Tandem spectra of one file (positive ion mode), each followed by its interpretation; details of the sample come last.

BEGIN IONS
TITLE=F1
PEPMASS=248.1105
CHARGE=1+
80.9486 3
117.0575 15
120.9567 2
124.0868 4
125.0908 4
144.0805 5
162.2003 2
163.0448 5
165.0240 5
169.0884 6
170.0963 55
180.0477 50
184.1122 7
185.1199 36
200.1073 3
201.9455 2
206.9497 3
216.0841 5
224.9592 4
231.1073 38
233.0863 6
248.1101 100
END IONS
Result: Composition C14H18NOS+; not identified further. Class: Indoles and derivatives. RT = 5.6 min.
Peak formulas, by exact mass: 248.1101 precursor; 233.0863 C13H15NOS+•; 231.1073 C14H17NS+•; 216.0841 C13H14NS+; 200.1073 C13H14NO+; 185.1199 C13H15N+•; 184.1122 C13H14N+; 180.0477 C9H10NOS+; 170.0963 C12H12N+; 169.0884 C12H11N+•; 144.0805 C10H10N+; 117.0575 C8H7N+•

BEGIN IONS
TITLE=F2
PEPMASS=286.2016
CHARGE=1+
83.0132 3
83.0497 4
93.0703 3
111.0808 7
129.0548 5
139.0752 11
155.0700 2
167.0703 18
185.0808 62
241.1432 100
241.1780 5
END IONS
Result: Composition C15H28NO4+; not identified further. RT = 5.5 min.
Peak formulas, by exact mass: 241.1432 C13H21O4+; 185.0808 C9H13O4+; 139.0752 C8H11O2+; 129.0548 C6H9O3+; 111.0808 C7H11O+

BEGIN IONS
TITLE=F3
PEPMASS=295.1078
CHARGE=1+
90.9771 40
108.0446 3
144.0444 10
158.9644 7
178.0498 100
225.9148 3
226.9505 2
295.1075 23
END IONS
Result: Likely formula C17H14N2O3 ([M+H]+, ion C17H15N2O3+). RT = 5.5 min.
Peak formulas, by exact mass: 295.1075 precursor; 178.0498 C9H8NO3+; 144.0444 C9H6NO+

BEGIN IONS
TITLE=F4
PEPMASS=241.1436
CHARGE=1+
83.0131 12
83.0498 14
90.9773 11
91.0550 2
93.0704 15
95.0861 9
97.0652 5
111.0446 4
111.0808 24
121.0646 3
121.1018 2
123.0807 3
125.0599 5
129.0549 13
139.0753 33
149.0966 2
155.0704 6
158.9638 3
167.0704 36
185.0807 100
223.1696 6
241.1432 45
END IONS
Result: Likely formula C13H20O4 ([M+H]+, ion C13H21O4+). RT = 5.6 min.
Peak formulas, by exact mass: 241.1432 precursor; 185.0807 C9H13O4+; 167.0704 C9H11O3+; 155.0704 C8H11O3+; 139.0753 C8H11O2+; 129.0549 C6H9O3+; 125.0599 C7H9O2+; 111.0808 C7H11O+; 97.0652 C6H9O+; 95.0861 C7H11+; 93.0704 C7H9+; 83.0498 C5H7O+; 83.0131 C4H3O2+

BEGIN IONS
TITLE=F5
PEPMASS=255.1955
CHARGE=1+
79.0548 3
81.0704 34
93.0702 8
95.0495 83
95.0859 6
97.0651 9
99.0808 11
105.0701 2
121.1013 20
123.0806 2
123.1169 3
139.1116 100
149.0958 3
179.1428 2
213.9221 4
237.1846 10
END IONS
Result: Composition C15H27O3+; not identified further. RT = 5.7 min.
Peak formulas, by exact mass: 237.1846 C15H25O2+; 139.1116 C9H15O+; 121.1013 C9H13+; 99.0808 C6H11O+; 97.0651 C6H9O+; 95.0859 C7H11+; 95.0495 C6H7O+; 93.0702 C7H9+; 81.0704 C6H9+

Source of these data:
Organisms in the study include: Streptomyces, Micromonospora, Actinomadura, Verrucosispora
MS platform: Q Exactive
Sample: material: bacterial culture crude extract; method: Q Exactive, C18, positive mode; strain: PTE-081; medium: medium A1; extract: ethyl acetate; time: 7 days
Data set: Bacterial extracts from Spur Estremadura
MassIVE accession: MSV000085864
